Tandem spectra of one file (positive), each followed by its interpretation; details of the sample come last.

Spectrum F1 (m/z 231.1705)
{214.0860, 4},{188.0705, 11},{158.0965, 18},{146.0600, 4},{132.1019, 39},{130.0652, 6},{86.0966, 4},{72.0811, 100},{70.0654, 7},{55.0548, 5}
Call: C11H23N2O3+; most likely C11H22N2O3 as [M+H]+. No structure assigned. Class: Carboxylic acids and derivatives. (p = 0.99). Observed at 1.8 min.
Peaks: m/z 55.0548 C4H7+ | m/z 70.0654 C4H8N+ | m/z 72.0811 C4H10N+ | m/z 132.1019 C6H14NO2+ (loss of C5H9NO)
Ranked candidates for C11H22N2O3 [M+H]+: Valylleucine, CC(C)CC(NC(=O)C(N)C(C)C)C(=O)O 0.18 | ValylIsoleucine, CCC(C)C(NC(=O)C(N)C(C)C)C(=O)O 0.06 | other 0.76

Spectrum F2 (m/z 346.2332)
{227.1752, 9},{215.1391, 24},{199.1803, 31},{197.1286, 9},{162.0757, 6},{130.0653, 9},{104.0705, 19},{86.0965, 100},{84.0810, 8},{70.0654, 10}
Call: C16H32N3O5+; most likely C16H31N3O5 as [M+H]+. No structure assigned. (p = 0.95). Observed at 1.8 min.
Peaks: m/z 70.0654 C4H8N+ | m/z 84.0810 C5H10N+ | m/z 86.0965 C5H12N+ | m/z 104.0705 C4H10NO2+ | m/z 130.0653 C9H8N+ | m/z 162.0757 C6H12NO4+ | m/z 197.1286 C10H17N2O2+ | m/z 199.1803 C11H23N2O+ | m/z 215.1391 C10H19N2O3+ | m/z 227.1752 C12H23N2O2+

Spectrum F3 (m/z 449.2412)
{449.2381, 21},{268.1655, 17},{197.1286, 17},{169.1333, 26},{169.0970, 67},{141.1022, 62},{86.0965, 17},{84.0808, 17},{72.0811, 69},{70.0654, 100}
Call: C22H33N4O6+; most likely C22H32N4O6 as [M+H]+. No structure assigned. Class: Polypeptides. (p = 1.00). Observed at 1.9 min.
Peaks: m/z 70.0654 C4H8N+ | m/z 72.0811 C4H10N+ | m/z 84.0808 C5H10N+ | m/z 86.0965 C5H12N+ | m/z 141.1022 C7H13N2O+ | m/z 169.0970 C8H13N2O2+ | m/z 169.1333 C9H17N2O+ | m/z 197.1286 C10H17N2O2+ | m/z 268.1655 C13H22N3O3+ | m/z 449.2381 precursor
Ranked candidates for C22H32N4O6 [M+H]+: CC(N)C(=O)N1CCCC1C(=O)NC(C(=O)NC(Cc1ccc(O)cc1)C(=O)O)C(C)C (in silico) 0.21 | other 0.79

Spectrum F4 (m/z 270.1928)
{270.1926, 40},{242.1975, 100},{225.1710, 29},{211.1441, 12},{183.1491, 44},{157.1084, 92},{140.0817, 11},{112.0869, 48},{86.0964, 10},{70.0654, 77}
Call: Tentative composition C12H24N5O2+. Class: Carboxylic acids and derivatives. (p = 0.83). Observed at 2.0 min.
Peaks: m/z 70.0654 C4H8N+ | m/z 86.0964 C5H12N+ | m/z 112.0869 C5H10N3+ | m/z 140.0817 C6H10N3O+ | m/z 157.1084 C6H13N4O+ | m/z 183.1491 C10H19N2O+ (loss of C2H5N3O) | m/z 211.1441 C11H19N2O2+ (loss of CH5N3) | m/z 225.1710 C11H21N4O+ (loss of CH3NO) | m/z 242.1975 C11H24N5O+ (loss of CO) | m/z 270.1926 precursor

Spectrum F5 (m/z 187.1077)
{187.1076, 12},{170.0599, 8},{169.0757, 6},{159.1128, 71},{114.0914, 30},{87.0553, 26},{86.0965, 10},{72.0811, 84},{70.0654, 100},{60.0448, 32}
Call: Composition C8H15N2O3+; not identified further. (p = 0.98). Observed at 2.1 min.
Peaks: m/z 60.0448 C2H6NO+ | m/z 70.0654 C4H8N+ | m/z 72.0811 C4H10N+ | m/z 86.0965 C5H12N+ | m/z 87.0553 C3H7N2O+ | m/z 114.0914 C6H12NO+ (loss of C2H3NO2) | m/z 159.1128 C7H15N2O2+ (loss of CO) | m/z 187.1076 precursor
Ranked candidates for C8H14N2O3 [M+H]+: 3-(hydroxymethyl)-6-propan-2-ylpiperazine-2,5-dione, CC(C)C1NC(=O)C(CO)NC1=O 0.26 | other 0.74

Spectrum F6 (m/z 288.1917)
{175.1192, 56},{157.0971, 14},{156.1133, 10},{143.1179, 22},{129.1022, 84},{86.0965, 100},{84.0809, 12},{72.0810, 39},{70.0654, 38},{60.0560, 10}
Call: C13H26N3O4+; most likely C13H25N3O4 as [M+H]+. No structure assigned. (p = 0.96). Observed at 2.1 min.
Peaks: m/z 70.0654 C4H8N+ | m/z 72.0810 C4H10N+ | m/z 84.0809 C5H10N+ | m/z 86.0965 C5H12N+ | m/z 129.1022 C6H13N2O+ | m/z 143.1179 C7H15N2O+ | m/z 156.1133 C7H14N3O+ | m/z 157.0971 C7H13N2O2+
Ranked candidates for C13H25N3O4 [M+H]+: Gly-Ile-Val, CCC(C)C(NC(=O)CN)C(=O)NC(C(=O)O)C(C)C 0.07 | Gly-Val-Ile, CCC(C)C(NC(=O)C(NC(=O)CN)C(C)C)C(=O)O 0.06 | other 0.87

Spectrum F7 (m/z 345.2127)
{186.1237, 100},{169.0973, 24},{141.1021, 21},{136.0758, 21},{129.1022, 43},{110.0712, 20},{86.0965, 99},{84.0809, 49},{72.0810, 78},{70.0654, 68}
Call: C15H29N4O5+; most likely C15H28N4O5 as [M+H]+. No structure assigned. (p = 0.97). Observed at 2.1 min.
Peaks: m/z 70.0654 C4H8N+ | m/z 72.0810 C4H10N+ | m/z 84.0809 C5H10N+ | m/z 86.0965 C5H12N+ | m/z 110.0712 C5H8N3+ | m/z 129.1022 C6H13N2O+ | m/z 136.0758 C8H10NO+ | m/z 141.1021 C7H13N2O+ | m/z 169.0973 C8H13N2O2+ | m/z 186.1237 C8H16N3O2+
Ranked candidates for C15H28N4O5 [M+H]+: Asn-Val-Ile, CCC(C)C(NC(=O)C(NC(=O)C(N)CC(N)=O)C(C)C)C(=O)O 0.16 | Asn-Val-Leu, CC(C)CC(NC(=O)C(NC(=O)C(N)CC(N)=O)C(C)C)C(=O)O 0.06 | other 0.78

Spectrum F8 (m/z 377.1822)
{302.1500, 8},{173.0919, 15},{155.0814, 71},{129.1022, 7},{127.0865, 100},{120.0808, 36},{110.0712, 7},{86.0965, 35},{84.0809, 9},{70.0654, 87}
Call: C18H25N4O5+; most likely C18H24N4O5 as [M+H]+. No structure assigned. Class: Polypeptides. (p = 0.96). Observed at 2.1 min.
Peaks: m/z 70.0654 C4H8N+ | m/z 84.0809 C5H10N+ | m/z 86.0965 C5H12N+ | m/z 110.0712 C5H8N3+ | m/z 120.0808 C8H10N+ | m/z 127.0865 C6H11N2O+ | m/z 129.1022 C6H13N2O+ | m/z 155.0814 C7H11N2O2+ | m/z 173.0919 C7H13N2O3+ | m/z 302.1500 C16H20N3O3+ (loss of C2H5NO2)
Ranked candidates for C18H24N4O5 [M+H]+: NCC(=O)N1CCCC1C(=O)NC(Cc1ccccc1)C(=O)NCC(=O)O (in silico) 0.20 | other 0.80

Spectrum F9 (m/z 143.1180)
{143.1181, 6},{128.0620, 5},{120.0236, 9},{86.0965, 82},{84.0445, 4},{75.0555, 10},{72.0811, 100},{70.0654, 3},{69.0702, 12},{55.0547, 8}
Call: Composition C7H15N2O+; not identified further. Class: Carboxylic acids and derivatives. (p = 1.00). Observed at 2.1 min.
Peaks: m/z 55.0547 C4H7+ (loss of C3H8N2O) | m/z 69.0702 C5H9+ (loss of C2H6N2O) | m/z 72.0811 C4H10N+ (loss of C3H5NO) | m/z 75.0555 C2H7N2O+ (loss of C5H8) | m/z 86.0965 C5H12N+ (loss of C2H3NO) | m/z 143.1181 precursor

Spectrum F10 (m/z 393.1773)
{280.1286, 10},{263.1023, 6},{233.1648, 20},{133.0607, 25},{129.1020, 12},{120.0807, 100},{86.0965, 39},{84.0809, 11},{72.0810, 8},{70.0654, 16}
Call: C18H25N4O6+; most likely C18H24N4O6 as [M+H]+. No structure assigned. Class: Polypeptides. (p = 0.98). Observed at 2.1 min.
Peaks: m/z 70.0654 C4H8N+ | m/z 72.0810 C4H10N+ | m/z 84.0809 C5H10N+ | m/z 86.0965 C5H12N+ | m/z 120.0807 C8H10N+ | m/z 129.1020 C6H13N2O+ | m/z 133.0607 C4H9N2O3+ | m/z 233.1648 C14H21N2O+ | m/z 263.1023 C13H15N2O4+ | m/z 280.1286 C13H18N3O4+
Ranked candidates for C18H24N4O6 [M+H]+: CC(=O)NC(C)C(=O)NC(Cc1ccccc1)C(=O)NC(CC(N)=O)C(=O)O (in silico) 0.21 | other 0.79

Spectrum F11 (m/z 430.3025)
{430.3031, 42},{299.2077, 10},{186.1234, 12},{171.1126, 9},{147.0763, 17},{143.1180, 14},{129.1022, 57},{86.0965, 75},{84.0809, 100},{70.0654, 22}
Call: C20H40N5O5+; most likely C20H39N5O5 as [M+H]+. No structure assigned. (p = 0.96). Observed at 2.2 min.
Peaks: m/z 70.0654 C4H8N+ | m/z 84.0809 C5H10N+ | m/z 86.0965 C5H12N+ | m/z 129.1022 C6H13N2O+ | m/z 143.1180 C7H15N2O+ | m/z 147.0763 C5H11N2O3+ | m/z 171.1126 C8H15N2O2+ | m/z 186.1234 C8H16N3O2+ | m/z 299.2077 C14H27N4O3+ | m/z 430.3031 precursor

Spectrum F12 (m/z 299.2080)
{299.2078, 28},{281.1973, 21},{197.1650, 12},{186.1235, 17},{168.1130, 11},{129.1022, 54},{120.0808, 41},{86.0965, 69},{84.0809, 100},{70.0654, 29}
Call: Tentative composition C14H27N4O3+. (p = 0.65). Observed at 2.2 min.
Peaks: m/z 70.0654 C4H8N+ | m/z 84.0809 C5H10N+ | m/z 86.0965 C5H12N+ | m/z 120.0808 C8H10N+ | m/z 129.1022 C6H13N2O+ | m/z 168.1130 C8H14N3O+ | m/z 186.1235 C8H16N3O2+ | m/z 197.1650 C11H21N2O+ | m/z 281.1973 C14H25N4O2+ (loss of H2O) | m/z 299.2078 precursor

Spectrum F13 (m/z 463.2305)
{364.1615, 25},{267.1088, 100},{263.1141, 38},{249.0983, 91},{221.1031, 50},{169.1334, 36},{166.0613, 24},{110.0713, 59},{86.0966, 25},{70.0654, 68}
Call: Composition C21H31N6O6+; not identified further. (p = 0.99). Observed at 2.2 min.
Peaks: m/z 70.0654 C4H8N+ | m/z 86.0966 C5H12N+ | m/z 110.0713 C5H8N3+ | m/z 166.0613 C7H8N3O2+ | m/z 169.1334 C9H17N2O+ | m/z 221.1031 C10H13N4O2+ | m/z 249.0983 C11H13N4O3+ | m/z 263.1141 C12H15N4O3+ | m/z 267.1088 C11H15N4O4+ | m/z 364.1615 C16H22N5O5+ (loss of C5H9NO)

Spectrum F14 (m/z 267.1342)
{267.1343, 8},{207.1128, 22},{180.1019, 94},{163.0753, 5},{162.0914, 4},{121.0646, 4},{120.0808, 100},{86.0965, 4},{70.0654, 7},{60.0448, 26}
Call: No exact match. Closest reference: Ser-phe, NC(CO)C(=O)NC(Cc1ccccc1)C(=O)O ([M+H]+ 253.1183), shifted by +14.0157 (+CH2). That gives C13H18N2O4 ([M+H]+). Reads as one more CH2 (methylated form or homolog). The formula is firmer than the structure. Observed at 2.2 min.
Peaks: m/z 60.0448 C2H6NO+ | m/z 70.0654 C4H8N+ | m/z 86.0965 C5H12N+ | m/z 120.0808 C8H10N+ | m/z 162.0914 C10H12NO+ | m/z 163.0753 C10H11O2+ | m/z 180.1019 C10H14NO2+ (loss of C3H5NO2) | m/z 207.1128 C11H15N2O2+ (loss of C2H4O2) | m/z 267.1343 precursor

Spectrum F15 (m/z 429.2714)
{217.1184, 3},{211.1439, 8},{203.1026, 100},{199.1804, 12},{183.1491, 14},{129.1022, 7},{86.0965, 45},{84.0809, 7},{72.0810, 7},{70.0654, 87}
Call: C20H37N4O6+; most likely C20H36N4O6 as [M+H]+. No structure assigned. Class: Polypeptides. (p = 0.96). Observed at 2.3 min.
Peaks: m/z 70.0654 C4H8N+ | m/z 72.0810 C4H10N+ | m/z 84.0809 C5H10N+ | m/z 86.0965 C5H12N+ | m/z 129.1022 C6H13N2O+ | m/z 183.1491 C10H19N2O+ | m/z 199.1804 C11H23N2O+ | m/z 203.1026 C8H15N2O4+ | m/z 211.1439 C11H19N2O2+
Ranked candidates for C20H36N4O6 [M+H]+: CC(C)CC(N)C(=O)NC(CC(C)C)C(=O)N1CCCC1C(=O)NC(CO)C(=O)O (in silico) 0.05 | CCC(C)C(NC(=O)C(N)CC(C)C)C(=O)N1CCCC1C(=O)NC(CO)C(=O)O (in silico) 0.05 | CCC(C)C(N)C(=O)NC(C(=O)N1CCCC1C(=O)NC(CO)C(=O)O)C(C)CC (in silico) 0.03 | other 0.87

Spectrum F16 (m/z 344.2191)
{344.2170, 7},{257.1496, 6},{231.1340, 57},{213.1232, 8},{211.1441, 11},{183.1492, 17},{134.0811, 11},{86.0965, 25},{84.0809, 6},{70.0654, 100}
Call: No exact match. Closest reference: diprotin A, CCC(C)C(N)C(=O)N1CCCC1C(=O)NC(C(=O)O)C(C)CC ([M+H]+ 342.2387), shifted by +1.9793 (+O -CH2). That gives C16H29N3O5 ([M+H]+). The formula is firmer than the structure. Observed at 2.3 min.
Peaks: m/z 70.0654 C4H8N+ | m/z 84.0809 C5H10N+ | m/z 86.0965 C5H12N+ | m/z 134.0811 C5H12NO3+ | m/z 183.1492 C10H19N2O+ | m/z 211.1441 C11H19N2O2+ | m/z 213.1232 C10H17N2O3+ | m/z 231.1340 C10H19N2O4+ | m/z 344.2170 precursor

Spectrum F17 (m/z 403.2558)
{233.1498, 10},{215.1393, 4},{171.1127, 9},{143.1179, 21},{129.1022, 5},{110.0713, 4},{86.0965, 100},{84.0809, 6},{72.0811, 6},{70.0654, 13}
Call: C18H35N4O6+; most likely C18H34N4O6 as [M+H]+. No structure assigned. Class: Polypeptides. (p = 0.97). Observed at 2.3 min.
Peaks: m/z 70.0654 C4H8N+ | m/z 72.0811 C4H10N+ | m/z 84.0809 C5H10N+ | m/z 86.0965 C5H12N+ | m/z 129.1022 C6H13N2O+ | m/z 143.1179 C7H15N2O+ | m/z 171.1127 C8H15N2O2+ | m/z 215.1393 C10H19N2O3+ | m/z 233.1498 C10H21N2O4+

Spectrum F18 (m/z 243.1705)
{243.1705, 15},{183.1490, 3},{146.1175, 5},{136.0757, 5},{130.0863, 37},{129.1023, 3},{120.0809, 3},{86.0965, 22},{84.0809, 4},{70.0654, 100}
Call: C12H23N2O3+; most likely C12H22N2O3 as [M+H]+. No structure assigned. Class: Carboxylic acids and derivatives. (p = 0.95). Observed at 2.3 min.
Peaks: m/z 70.0654 C4H8N+ | m/z 86.0965 C5H12N+ | m/z 130.0863 C6H12NO2+ | m/z 146.1175 C7H16NO2+ (loss of C5H7NO) | m/z 243.1705 precursor

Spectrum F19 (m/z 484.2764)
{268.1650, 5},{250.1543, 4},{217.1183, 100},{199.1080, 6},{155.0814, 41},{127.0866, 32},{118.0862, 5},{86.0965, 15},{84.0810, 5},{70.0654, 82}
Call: C22H38N5O7+; most likely C22H37N5O7 as [M+H]+. No structure assigned. Class: Polypeptides. (p = 0.96). Observed at 2.3 min.
Peaks: m/z 70.0654 C4H8N+ | m/z 84.0810 C5H10N+ | m/z 86.0965 C5H12N+ | m/z 118.0862 C5H12NO2+ | m/z 127.0866 C6H11N2O+ | m/z 155.0814 C7H11N2O2+ | m/z 199.1080 C9H15N2O3+ | m/z 217.1183 C9H17N2O4+ | m/z 268.1650 C13H22N3O3+

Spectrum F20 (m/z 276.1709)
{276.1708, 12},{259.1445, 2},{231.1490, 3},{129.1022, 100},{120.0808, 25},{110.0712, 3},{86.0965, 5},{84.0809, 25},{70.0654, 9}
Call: Tentative composition C15H22N3O2+. Class: Carboxylic acids and derivatives. (p = 0.60). Observed at 2.4 min.
Peaks: m/z 70.0654 C4H8N+ | m/z 84.0809 C5H10N+ | m/z 86.0965 C5H12N+ | m/z 120.0808 C8H10N+ | m/z 129.1022 C6H13N2O+ | m/z 276.1708 precursor
Ranked candidates for C15H23N3O3 [M+H-H2O]+: phenylalanyllysine, NCCCCC(NC(=O)C(N)Cc1ccccc1)C(=O)O 0.07 | Lysylphenylalanine, NCCCCC(N)C(=O)NC(Cc1ccccc1)C(=O)O 0.05 | other 0.88

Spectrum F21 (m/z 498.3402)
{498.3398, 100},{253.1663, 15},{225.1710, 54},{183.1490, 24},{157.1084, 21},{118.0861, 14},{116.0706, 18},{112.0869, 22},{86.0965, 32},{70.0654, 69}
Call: C23H44N7O5+; most likely C23H43N7O5 as [M+H]+. No structure assigned. Class: Polypeptides. (p = 0.97). Observed at 2.4 min.
Peaks: m/z 70.0654 C4H8N+ | m/z 86.0965 C5H12N+ | m/z 112.0869 C5H10N3+ | m/z 116.0706 C5H10NO2+ | m/z 118.0861 C5H12NO2+ | m/z 157.1084 C6H13N4O+ | m/z 183.1490 C10H19N2O+ | m/z 225.1710 C11H21N4O+ | m/z 253.1663 C12H21N4O2+ | m/z 498.3398 precursor

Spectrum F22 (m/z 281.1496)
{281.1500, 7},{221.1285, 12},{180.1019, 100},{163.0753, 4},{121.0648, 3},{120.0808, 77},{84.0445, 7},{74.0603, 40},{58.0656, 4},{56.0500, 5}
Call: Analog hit: H-Thr-Phe-OH | CC(O)C(N)C(=O)NC(Cc1ccccc1)C(=O)O | [M+H]+ | delta +14.0157 | +CH2. Likely C14H20N2O4, observed as [M+H]+. Suggests one more CH2 (methylated form or homolog). The formula is firmer than the structure. Observed at 2.5 min.
Peaks: m/z 56.0500 C3H6N+ | m/z 58.0656 C3H8N+ | m/z 74.0603 C3H8NO+ | m/z 84.0445 C4H6NO+ | m/z 120.0808 C8H10N+ | m/z 163.0753 C10H11O2+ | m/z 180.1019 C10H14NO2+ | m/z 221.1285 C12H17N2O2+ (loss of C2H4O2) | m/z 281.1500 precursor

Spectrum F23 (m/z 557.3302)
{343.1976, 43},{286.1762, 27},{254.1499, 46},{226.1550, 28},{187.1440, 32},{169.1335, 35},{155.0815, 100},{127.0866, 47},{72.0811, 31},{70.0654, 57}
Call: C25H45N6O8+; most likely C25H44N6O8 as [M+H]+. No structure assigned. Class: Polypeptides. (p = 0.99). Observed at 2.5 min.
Peaks: m/z 70.0654 C4H8N+ | m/z 72.0811 C4H10N+ | m/z 127.0866 C6H11N2O+ | m/z 155.0815 C7H11N2O2+ | m/z 169.1335 C9H17N2O+ | m/z 187.1440 C9H19N2O2+ | m/z 226.1550 C11H20N3O2+ | m/z 254.1499 C12H20N3O3+ | m/z 286.1762 C13H24N3O4+ | m/z 343.1976 C15H27N4O5+

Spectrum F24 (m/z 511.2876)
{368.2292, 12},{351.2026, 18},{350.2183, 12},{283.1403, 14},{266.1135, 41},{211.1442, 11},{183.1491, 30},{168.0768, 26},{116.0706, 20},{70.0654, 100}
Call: C23H39N6O7+; most likely C23H38N6O7 as [M+H]+. No structure assigned. Class: Polypeptides. (p = 1.00). Observed at 2.5 min.
Peaks: m/z 70.0654 C4H8N+ | m/z 116.0706 C5H10NO2+ | m/z 168.0768 C7H10N3O2+ | m/z 183.1491 C10H19N2O+ | m/z 211.1442 C11H19N2O2+ | m/z 266.1135 C12H16N3O4+ | m/z 283.1403 C12H19N4O4+ | m/z 351.2026 C17H27N4O4+ | m/z 368.2292 C17H30N5O4+
Ranked candidates for C23H38N6O7 [M+H]+: CC(C)CC(NC(=O)C1CCCN1C(=O)CNC(=O)C(N)CCC(N)=O)C(=O)N1CCCC1C(=O)O (in silico) 0.06 | CCC(C)C(NC(=O)C1CCCN1C(=O)CNC(=O)C(N)CCC(N)=O)C(=O)N1CCCC1C(=O)O (in silico) 0.05 | other 0.89

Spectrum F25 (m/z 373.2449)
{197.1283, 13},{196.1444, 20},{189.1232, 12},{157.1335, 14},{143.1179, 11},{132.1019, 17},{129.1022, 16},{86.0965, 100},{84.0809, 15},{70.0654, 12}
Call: C17H33N4O5+; most likely C17H32N4O5 as [M+H]+. No structure assigned. Class: Polypeptides. (p = 0.94). Observed at 2.5 min.
Peaks: m/z 70.0654 C4H8N+ | m/z 84.0809 C5H10N+ | m/z 86.0965 C5H12N+ | m/z 129.1022 C6H13N2O+ | m/z 132.1019 C6H14NO2+ | m/z 143.1179 C7H15N2O+ | m/z 157.1335 C8H17N2O+ | m/z 189.1232 C8H17N2O3+ | m/z 196.1444 C10H18N3O+ | m/z 197.1283 C10H17N2O2+

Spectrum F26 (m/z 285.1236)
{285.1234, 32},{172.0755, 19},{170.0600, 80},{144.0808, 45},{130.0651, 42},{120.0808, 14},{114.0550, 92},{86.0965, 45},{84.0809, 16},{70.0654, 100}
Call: Composition C16H17N2O3+; not identified further. Class: Carboxylic acids and derivatives. (p = 0.99). Observed at 2.6 min.
Peaks: m/z 70.0654 C4H8N+ | m/z 84.0809 C5H10N+ | m/z 114.0550 C5H8NO2+ | m/z 120.0808 C8H10N+ | m/z 130.0651 C9H8N+ | m/z 144.0808 C10H10N+ | m/z 170.0600 C11H8NO+ | m/z 172.0755 C11H10NO+ | m/z 285.1234 precursor

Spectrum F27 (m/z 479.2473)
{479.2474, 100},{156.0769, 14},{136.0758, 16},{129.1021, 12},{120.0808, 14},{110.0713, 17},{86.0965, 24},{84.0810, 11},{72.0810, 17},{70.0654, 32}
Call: C21H36N4NaO7+; most likely C21H36N4O7 as [M+Na]+. No structure assigned. Another ion of the same compound would help confirm this. (p = 0.93). Observed at 2.6 min.
Peaks: m/z 70.0654 C4H8N+ | m/z 72.0810 C4H10N+ | m/z 84.0810 C5H10N+ | m/z 86.0965 C5H12N+ | m/z 110.0713 C5H8N3+ | m/z 120.0808 C8H10N+ | m/z 129.1021 C6H13N2O+ | m/z 136.0758 C8H10NO+ | m/z 156.0769 C6H10N3O2+ | m/z 479.2474 precursor

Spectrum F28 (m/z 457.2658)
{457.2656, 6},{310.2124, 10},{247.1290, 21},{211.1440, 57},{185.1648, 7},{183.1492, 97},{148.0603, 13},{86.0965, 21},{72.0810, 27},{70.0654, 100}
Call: C21H37N4O7+; most likely C21H36N4O7 as [M+H]+. No structure assigned. Class: Polypeptides. (p = 0.97). Observed at 2.6 min.
Peaks: m/z 70.0654 C4H8N+ | m/z 72.0810 C4H10N+ | m/z 86.0965 C5H12N+ | m/z 148.0603 C5H10NO4+ | m/z 183.1492 C10H19N2O+ | m/z 185.1648 C10H21N2O+ | m/z 211.1440 C11H19N2O2+ | m/z 247.1290 C10H19N2O5+ | m/z 310.2124 C16H28N3O3+ | m/z 457.2656 precursor
Ranked candidates for C21H36N4O7 [M+H]+: CC(C)CC(NC(=O)C1CCCN1)C(=O)NC(CCC(=O)O)C(=O)NC(C(=O)O)C(C)C (in silico) 0.09 | CCC(C)C(NC(=O)C1CCCN1)C(=O)NC(CCC(=O)O)C(=O)NC(C(=O)O)C(C)C (in silico) 0.05 | other 0.86

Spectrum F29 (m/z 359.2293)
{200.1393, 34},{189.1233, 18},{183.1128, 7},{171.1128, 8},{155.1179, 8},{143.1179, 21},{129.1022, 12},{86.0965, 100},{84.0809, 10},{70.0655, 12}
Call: C16H31N4O5+; most likely C16H30N4O5 as [M+H]+. No structure assigned. Class: Polypeptides. (p = 0.95). Observed at 2.6 min.
Peaks: m/z 70.0655 C4H8N+ | m/z 84.0809 C5H10N+ | m/z 86.0965 C5H12N+ | m/z 129.1022 C6H13N2O+ | m/z 143.1179 C7H15N2O+ | m/z 155.1179 C8H15N2O+ | m/z 171.1128 C8H15N2O2+ | m/z 183.1128 C9H15N2O2+ | m/z 189.1233 C8H17N2O3+ | m/z 200.1393 C9H18N3O2+

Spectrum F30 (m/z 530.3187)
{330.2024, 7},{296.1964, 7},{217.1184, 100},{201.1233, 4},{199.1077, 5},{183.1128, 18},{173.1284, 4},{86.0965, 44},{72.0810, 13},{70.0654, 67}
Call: C24H44N5O8+; most likely C24H43N5O8 as [M+H]+. No structure assigned. Class: Polypeptides. (p = 0.95). Observed at 2.6 min.
Peaks: m/z 70.0654 C4H8N+ | m/z 72.0810 C4H10N+ | m/z 86.0965 C5H12N+ | m/z 183.1128 C9H15N2O2+ | m/z 199.1077 C9H15N2O3+ | m/z 217.1184 C9H17N2O4+ | m/z 296.1964 C15H26N3O3+ | m/z 330.2024 C15H28N3O5+

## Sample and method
Source given for the study: environmental samples
MS platform: Q Exactive
Preparation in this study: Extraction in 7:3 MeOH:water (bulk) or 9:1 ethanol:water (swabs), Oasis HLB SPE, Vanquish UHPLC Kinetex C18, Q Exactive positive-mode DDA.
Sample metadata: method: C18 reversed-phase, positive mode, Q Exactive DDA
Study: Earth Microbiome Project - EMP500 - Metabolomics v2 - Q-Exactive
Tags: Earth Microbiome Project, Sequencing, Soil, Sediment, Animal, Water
